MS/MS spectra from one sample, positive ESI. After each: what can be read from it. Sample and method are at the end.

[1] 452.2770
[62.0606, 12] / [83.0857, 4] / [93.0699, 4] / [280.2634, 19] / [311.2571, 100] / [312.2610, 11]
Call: Level 3: LPE 16:1 | C21H42NO7P | [M+H]+. Observed at 6.1 min.
Annotated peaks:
62.0606 C2H8NO+
83.0857 C6H11+
93.0699 C7H9+
280.2634 C18H34NO+ (loss of C3H9O6P)
311.2571 C19H35O3+ (loss of C2H8NO4P)

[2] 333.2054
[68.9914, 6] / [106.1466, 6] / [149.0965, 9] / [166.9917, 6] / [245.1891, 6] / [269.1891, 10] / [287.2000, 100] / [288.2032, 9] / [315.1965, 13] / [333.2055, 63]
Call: Likely formula C20H28O4 ([M+H]+, ion C20H29O4+). Observed at 6.1 min.
Chance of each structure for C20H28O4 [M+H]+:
gibberellin A53 aldehyde, C=C1CC23CC1(O)CCC2C1(C)CCCC(C)(C(=O)O)C1C3C=O 10%
not listed 90%
Annotated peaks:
149.0965 C10H13O+ (loss of C10H16O3)
245.1891 C17H25O+ (loss of C3H4O3)
269.1891 C19H25O+ (loss of CH2O2 + H2O)
287.2000 C19H27O2+ (loss of CH2O2)
315.1965 C20H27O3+ (loss of H2O)
333.2055 precursor

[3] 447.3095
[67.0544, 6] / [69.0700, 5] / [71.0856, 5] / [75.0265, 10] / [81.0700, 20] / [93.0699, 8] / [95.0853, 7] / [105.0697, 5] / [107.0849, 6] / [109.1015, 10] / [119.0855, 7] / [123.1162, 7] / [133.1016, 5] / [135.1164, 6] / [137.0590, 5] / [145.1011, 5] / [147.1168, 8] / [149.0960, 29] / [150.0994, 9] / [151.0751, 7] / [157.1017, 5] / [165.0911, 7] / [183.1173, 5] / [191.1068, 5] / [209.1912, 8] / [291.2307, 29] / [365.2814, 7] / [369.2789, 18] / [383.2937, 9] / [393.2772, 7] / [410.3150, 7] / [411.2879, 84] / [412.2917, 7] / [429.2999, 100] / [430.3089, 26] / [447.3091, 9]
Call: Ion formula C27H43O5+; adduct and structure open. Observed at 5.9 min.
Annotated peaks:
67.0544 C5H7+
69.0700 C5H9+
71.0856 C5H11+
81.0700 C6H9+
93.0699 C7H9+
95.0853 C7H11+
105.0697 C8H9+
107.0849 C8H11+
109.1015 C8H13+
119.0855 C9H11+
123.1162 C9H15+
133.1016 C10H13+
135.1164 C10H15+
137.0590 C8H9O2+
145.1011 C11H13+
147.1168 C11H15+
149.0960 C10H13O+
151.0751 C9H11O2+
157.1017 C12H13+
165.0911 C10H13O2+
183.1173 C14H15+
191.1068 C12H15O2+
291.2307 C19H31O2+ (loss of C8H12O3)
369.2789 C25H37O2+ (loss of C2H6O3)
383.2937 C26H39O2+ (loss of CH2O2 + H2O)
393.2772 C27H37O2+ (loss of 3 H2O)
411.2879 C27H39O3+ (loss of 2 H2O)
429.2999 C27H41O4+ (loss of H2O)
430.3089 C27H42O4+•
447.3091 precursor

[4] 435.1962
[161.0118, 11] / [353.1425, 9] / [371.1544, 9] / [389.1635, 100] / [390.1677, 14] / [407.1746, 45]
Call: Not annotated. Observed at 6.0 min.

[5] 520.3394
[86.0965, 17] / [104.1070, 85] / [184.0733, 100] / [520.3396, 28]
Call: Level 3: LPC 18:2 | C26H50NO7P | [M+H]+. Double-bond position and branching are not determined. Observed at 6.1 min.
Annotated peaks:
86.0965 C5H12N+
104.1070 C5H14NO+
184.0733 C5H15NO4P+
520.3396 precursor

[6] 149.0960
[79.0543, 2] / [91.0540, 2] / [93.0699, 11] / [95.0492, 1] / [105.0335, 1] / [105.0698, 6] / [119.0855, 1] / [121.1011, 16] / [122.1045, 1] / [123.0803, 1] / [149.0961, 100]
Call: Ion formula C10H13O+; adduct and structure open. Observed at 5.7 min.
Annotated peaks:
79.0543 C6H7+ (loss of C4H6O)
91.0540 C7H7+ (loss of C3H6O)
93.0699 C7H9+ (loss of C3H4O)
95.0492 C6H7O+ (loss of C4H6)
105.0335 C7H5O+ (loss of C3H8)
105.0698 C8H9+ (loss of C2H4O)
119.0855 C9H11+ (loss of CH2O)
121.1011 C9H13+ (loss of CO)
123.0803 C8H11O+ (loss of C2H2)
149.0961 precursor

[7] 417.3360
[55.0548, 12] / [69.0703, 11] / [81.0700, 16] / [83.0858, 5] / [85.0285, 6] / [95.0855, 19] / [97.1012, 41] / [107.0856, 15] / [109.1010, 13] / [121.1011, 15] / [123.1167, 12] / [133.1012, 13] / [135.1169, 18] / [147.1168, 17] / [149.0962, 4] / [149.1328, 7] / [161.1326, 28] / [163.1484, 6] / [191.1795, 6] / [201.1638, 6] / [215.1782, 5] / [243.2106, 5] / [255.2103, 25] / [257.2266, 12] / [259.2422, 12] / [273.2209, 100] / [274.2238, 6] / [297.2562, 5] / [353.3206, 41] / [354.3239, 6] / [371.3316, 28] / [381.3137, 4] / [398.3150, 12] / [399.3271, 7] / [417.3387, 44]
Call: Ion formula C27H45O3+; adduct and structure open. Observed at 5.8 min.
Annotated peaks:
55.0548 C4H7+
69.0703 C5H9+
81.0700 C6H9+
83.0858 C6H11+
85.0285 C4H5O2+
95.0855 C7H11+
97.1012 C7H13+
107.0856 C8H11+
109.1010 C8H13+
121.1011 C9H13+
123.1167 C9H15+
133.1012 C10H13+
135.1169 C10H15+
147.1168 C11H15+
149.0962 C10H13O+
149.1328 C11H17+
161.1326 C12H17+
163.1484 C12H19+
191.1795 C14H23+
201.1638 C15H21+
243.2106 C18H27+ (loss of C9H18O3)
255.2103 C19H27+ (loss of C8H18O3)
257.2266 C19H29+ (loss of C8H16O3)
259.2422 C19H31+ (loss of C8H14O3)
273.2209 C19H29O+ (loss of C8H16O2)
297.2562 C22H33+ (loss of C5H12O3)
353.3206 C26H41+ (loss of CH2O2 + H2O)
371.3316 C26H43O+ (loss of CH2O2)
381.3137 C27H41O+ (loss of 2 H2O)
399.3271 C27H43O2+ (loss of H2O)
417.3387 precursor

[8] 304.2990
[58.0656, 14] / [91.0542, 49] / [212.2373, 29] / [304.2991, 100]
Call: Benzododecinium, CCCCCCCCCCCC[N+](C)(C)Cc1ccccc1 or a close isomer (C21H38N, [M]+). Class: Benzene and substituted derivatives. Observed at 6.0 min.
Chance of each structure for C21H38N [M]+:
Benzododecinium, CCCCCCCCCCCC[N+](C)(C)Cc1ccccc1 97%
not listed 3%
Annotated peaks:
58.0656 C3H8N+
91.0542 C7H7+
212.2373 C14H30N+ (loss of C7H8)
304.2991 precursor

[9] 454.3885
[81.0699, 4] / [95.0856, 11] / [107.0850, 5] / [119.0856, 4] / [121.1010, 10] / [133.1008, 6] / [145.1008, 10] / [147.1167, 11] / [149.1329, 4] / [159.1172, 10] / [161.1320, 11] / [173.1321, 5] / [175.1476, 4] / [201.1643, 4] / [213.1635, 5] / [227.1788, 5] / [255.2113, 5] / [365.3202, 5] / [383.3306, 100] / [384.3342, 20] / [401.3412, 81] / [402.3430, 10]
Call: 5beta-cholestane-3alpha,7alpha,12alpha,26-tetrol, CC(CO)CCCC(C)C1CCC2C3C(O)CC4CC(O)CCC4(C)C3CC(O)C12C or a close isomer (C27H48O4, [M+NH4]+). Class: Steroids and steroid derivatives. Observed at 5.9 min.
Chance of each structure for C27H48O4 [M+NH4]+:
5beta-cholestane-3alpha,7alpha,12alpha,26-tetrol, CC(CO)CCCC(C)C1CCC2C3C(O)CC4CC(O)CCC4(C)C3CC(O)C12C 41%
5beta-Cholestane-3alpha,7alpha,12alpha,23-tetrol, CC(C)CC(O)CC(C)C1CCC2C3C(O)CC4CC(O)CCC4(C)C3CC(O)C12C 5%
Cholestane-3,7,12,25-tetrol, CC(CCCC(C)(C)O)C1CCC2C3C(O)CC4CC(O)CCC4(C)C3CC(O)C12C 4%
5alpha-Cholestane-3alpha,7alpha,16alpha,26-tetrol, CC(CO)CCCC(C)C1C(O)CC2C3C(O)CC4CC(O)CCC4(C)C3CCC21C 4%
5beta-cholestane-3alpha,7alpha,12alpha,24-tetrol, CC(C)C(O)CCC(C)C1CCC2C3C(O)CC4CC(O)CCC4(C)C3CC(O)C12C 3%
not listed 43%
Annotated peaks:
81.0699 C6H9+
95.0856 C7H11+
107.0850 C8H11+
119.0856 C9H11+
121.1010 C9H13+
133.1008 C10H13+
145.1008 C11H13+
147.1167 C11H15+
149.1329 C11H17+
159.1172 C12H15+
161.1320 C12H17+
173.1321 C13H17+
175.1476 C13H19+
201.1643 C15H21+
213.1635 C16H21+
227.1788 C17H23+
365.3202 C27H41+ (loss of H11NO4)
383.3306 C27H43O+ (loss of H9NO3)
401.3412 C27H45O2+ (loss of 2 H2O + NH3)

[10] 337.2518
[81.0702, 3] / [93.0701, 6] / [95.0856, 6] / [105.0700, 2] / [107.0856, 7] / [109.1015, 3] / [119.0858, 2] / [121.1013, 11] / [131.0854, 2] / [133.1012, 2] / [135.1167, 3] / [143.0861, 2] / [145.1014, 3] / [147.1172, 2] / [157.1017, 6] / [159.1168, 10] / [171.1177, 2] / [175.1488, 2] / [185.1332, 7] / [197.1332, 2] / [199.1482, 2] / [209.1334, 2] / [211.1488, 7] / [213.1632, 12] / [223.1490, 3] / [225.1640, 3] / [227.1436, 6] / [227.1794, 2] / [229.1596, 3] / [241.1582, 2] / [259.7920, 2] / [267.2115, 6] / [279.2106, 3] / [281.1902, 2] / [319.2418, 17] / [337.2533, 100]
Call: Ion formula C24H33O+; adduct and structure open. Observed at 5.8 min.
Annotated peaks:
81.0702 C6H9+
93.0701 C7H9+
95.0856 C7H11+
105.0700 C8H9+
107.0856 C8H11+
109.1015 C8H13+
119.0858 C9H11+
121.1013 C9H13+
131.0854 C10H11+
133.1012 C10H13+
135.1167 C10H15+
143.0861 C11H11+ (loss of C13H22O)
145.1014 C11H13+ (loss of C13H20O)
147.1172 C11H15+ (loss of C13H18O)
157.1017 C12H13+ (loss of C12H20O)
159.1168 C12H15+ (loss of C12H18O)
171.1177 C13H15+ (loss of C11H18O)
175.1488 C13H19+ (loss of C11H14O)
185.1332 C14H17+ (loss of C10H16O)
197.1332 C15H17+ (loss of C9H16O)
199.1482 C15H19+ (loss of C9H14O)
209.1334 C16H17+ (loss of C8H16O)
211.1488 C16H19+ (loss of C8H14O)
213.1632 C16H21+ (loss of C8H12O)
223.1490 C17H19+ (loss of C7H14O)
225.1640 C17H21+ (loss of C7H12O)
227.1436 C16H19O+ (loss of C8H14)
227.1794 C17H23+ (loss of C7H10O)
229.1596 C16H21O+ (loss of C8H12)
241.1582 C17H21O+ (loss of C7H12)
267.2115 C20H27+ (loss of C4H6O)
279.2106 C21H27+ (loss of C3H6O)
281.1902 C20H25O+ (loss of C4H8)
319.2418 C24H31+ (loss of H2O)
337.2533 precursor

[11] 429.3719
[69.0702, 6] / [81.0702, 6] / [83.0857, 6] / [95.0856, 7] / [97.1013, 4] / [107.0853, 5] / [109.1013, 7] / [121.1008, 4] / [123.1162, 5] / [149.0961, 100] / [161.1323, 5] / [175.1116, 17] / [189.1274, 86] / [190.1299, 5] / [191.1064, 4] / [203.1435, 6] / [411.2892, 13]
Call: Ion formula C29H49O2+; adduct and structure open. Class: Prenol lipids. Observed at 6.1 min.
Chance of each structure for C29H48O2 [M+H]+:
CC(C)=CCCC(C)CCCC(C)CCCC1(C)CCc2c(C)c(O)c(C)c(C)c2O1 9%
Cc1cc(C)c2c(c1C)OC(C)(CCCC(C)CCCC(C)CCCC1(C)CO1)CC2 (in silico) 6%
Cc1cc(C)c2c(c1C)OC(C)(CCCC(C)CCCC(C)CCCC(C)C=O)CC2 (in silico) 4%
not listed 81%
Annotated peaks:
69.0702 C5H9+
81.0702 C6H9+
83.0857 C6H11+
95.0856 C7H11+
97.1013 C7H13+
107.0853 C8H11+
109.1013 C8H13+
121.1008 C9H13+
123.1162 C9H15+
149.0961 C10H13O+
161.1323 C12H17+
175.1116 C12H15O+
189.1274 C13H17O+
191.1064 C12H15O2+
203.1435 C14H19O+

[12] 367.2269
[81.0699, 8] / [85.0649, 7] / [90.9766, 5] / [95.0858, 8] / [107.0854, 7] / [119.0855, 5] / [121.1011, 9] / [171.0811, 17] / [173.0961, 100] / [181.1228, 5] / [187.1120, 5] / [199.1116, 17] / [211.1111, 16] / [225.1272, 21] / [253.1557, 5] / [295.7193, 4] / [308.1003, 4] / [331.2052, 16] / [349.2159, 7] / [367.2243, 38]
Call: Ion formula C24H31O3+; adduct and structure open. Class: Steroids and steroid derivatives. Observed at 5.9 min.
Annotated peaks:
81.0699 C6H9+
85.0649 C5H9O+
95.0858 C7H11+
107.0854 C8H11+
119.0855 C9H11+
121.1011 C9H13+
171.0811 C12H11O+ (loss of C12H20O2)
173.0961 C12H13O+ (loss of C12H18O2)
181.1228 C11H17O2+ (loss of C13H14O)
187.1120 C13H15O+ (loss of C11H16O2)
199.1116 C14H15O+ (loss of C10H16O2)
211.1111 C15H15O+ (loss of C9H16O2)
225.1272 C16H17O+ (loss of C8H14O2)
331.2052 C24H27O+ (loss of 2 H2O)
349.2159 C24H29O2+ (loss of H2O)
367.2243 precursor

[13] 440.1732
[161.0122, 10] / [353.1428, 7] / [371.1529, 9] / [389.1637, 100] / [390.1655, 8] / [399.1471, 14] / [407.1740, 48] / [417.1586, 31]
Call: No annotation. Observed at 6.0 min.

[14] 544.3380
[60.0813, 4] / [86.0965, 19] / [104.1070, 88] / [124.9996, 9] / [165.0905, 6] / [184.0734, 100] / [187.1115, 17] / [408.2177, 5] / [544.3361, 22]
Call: LPC 20:4, C28H50NO7P, [M+H]+; lysophosphatidylcholine by its class-specific fragments. Observed at 6.1 min.
Annotated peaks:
60.0813 C3H10N+
86.0965 C5H12N+
104.1070 C5H14NO+
124.9996 C2H6O4P+
165.0905 C10H13O2+
184.0734 C5H15NO4P+
187.1115 C13H15O+
544.3361 precursor

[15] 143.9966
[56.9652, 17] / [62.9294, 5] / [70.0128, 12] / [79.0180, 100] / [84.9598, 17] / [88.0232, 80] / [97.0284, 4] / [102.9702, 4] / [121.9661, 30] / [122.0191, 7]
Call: No confident match or formula. Observed at 6.0 min.

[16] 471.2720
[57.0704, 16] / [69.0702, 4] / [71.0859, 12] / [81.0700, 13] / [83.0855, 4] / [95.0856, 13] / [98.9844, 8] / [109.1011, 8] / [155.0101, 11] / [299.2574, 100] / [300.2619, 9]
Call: [M+H]+ of LPG 15:0, C21H43O9P. Observed at 5.9 min.
Annotated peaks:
57.0704 C4H9+
69.0702 C5H9+
71.0859 C5H11+
81.0700 C6H9+
83.0855 C6H11+
95.0856 C7H11+
98.9844 H4O4P+
109.1011 C8H13+
155.0101 C3H8O5P+
299.2574 C18H35O3+ (loss of C3H9O6P)

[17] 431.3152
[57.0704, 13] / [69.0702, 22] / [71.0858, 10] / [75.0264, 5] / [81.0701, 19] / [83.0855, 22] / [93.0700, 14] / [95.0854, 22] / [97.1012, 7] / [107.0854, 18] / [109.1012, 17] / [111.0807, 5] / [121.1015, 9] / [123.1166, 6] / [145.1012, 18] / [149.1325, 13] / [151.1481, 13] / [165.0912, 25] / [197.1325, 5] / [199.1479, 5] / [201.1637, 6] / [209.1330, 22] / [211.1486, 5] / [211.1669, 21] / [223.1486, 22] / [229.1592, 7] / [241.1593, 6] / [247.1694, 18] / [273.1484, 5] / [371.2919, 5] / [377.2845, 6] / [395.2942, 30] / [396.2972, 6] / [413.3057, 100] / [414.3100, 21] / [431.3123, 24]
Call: Ion formula C27H43O4+; adduct and structure open. Observed at 5.9 min.
Annotated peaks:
57.0704 C4H9+
69.0702 C5H9+
71.0858 C5H11+
81.0701 C6H9+
83.0855 C6H11+
93.0700 C7H9+
95.0854 C7H11+
97.1012 C7H13+
107.0854 C8H11+
109.1012 C8H13+
111.0807 C7H11O+
121.1015 C9H13+
123.1166 C9H15+
145.1012 C11H13+
149.1325 C11H17+
151.1481 C11H19+
165.0912 C10H13O2+
197.1325 C15H17+
199.1479 C15H19+
201.1637 C15H21+
209.1330 C16H17+
211.1486 C16H19+
223.1486 C17H19+
229.1592 C16H21O+
241.1593 C17H21O+ (loss of C10H22O3)
247.1694 C16H23O2+ (loss of C11H20O2)
273.1484 C17H21O3+ (loss of C10H22O)
377.2845 C27H37O+ (loss of 3 H2O)
395.2942 C27H39O2+ (loss of 2 H2O)
413.3057 C27H41O3+ (loss of H2O)
431.3123 precursor

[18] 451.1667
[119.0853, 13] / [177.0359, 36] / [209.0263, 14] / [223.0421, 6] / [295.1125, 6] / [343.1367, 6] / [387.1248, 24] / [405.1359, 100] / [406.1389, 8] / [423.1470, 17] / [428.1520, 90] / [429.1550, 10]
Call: No annotation. Observed at 6.0 min.

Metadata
Organism or sample type: Rattus norvegicus
MS platform: maXis
Study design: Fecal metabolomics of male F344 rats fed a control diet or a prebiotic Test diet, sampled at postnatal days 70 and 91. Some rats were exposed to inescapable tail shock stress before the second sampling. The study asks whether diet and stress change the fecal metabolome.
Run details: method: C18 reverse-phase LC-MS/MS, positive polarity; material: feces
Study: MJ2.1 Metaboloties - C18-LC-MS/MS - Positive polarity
Keywords: MJ2.1 metabolites
MassIVE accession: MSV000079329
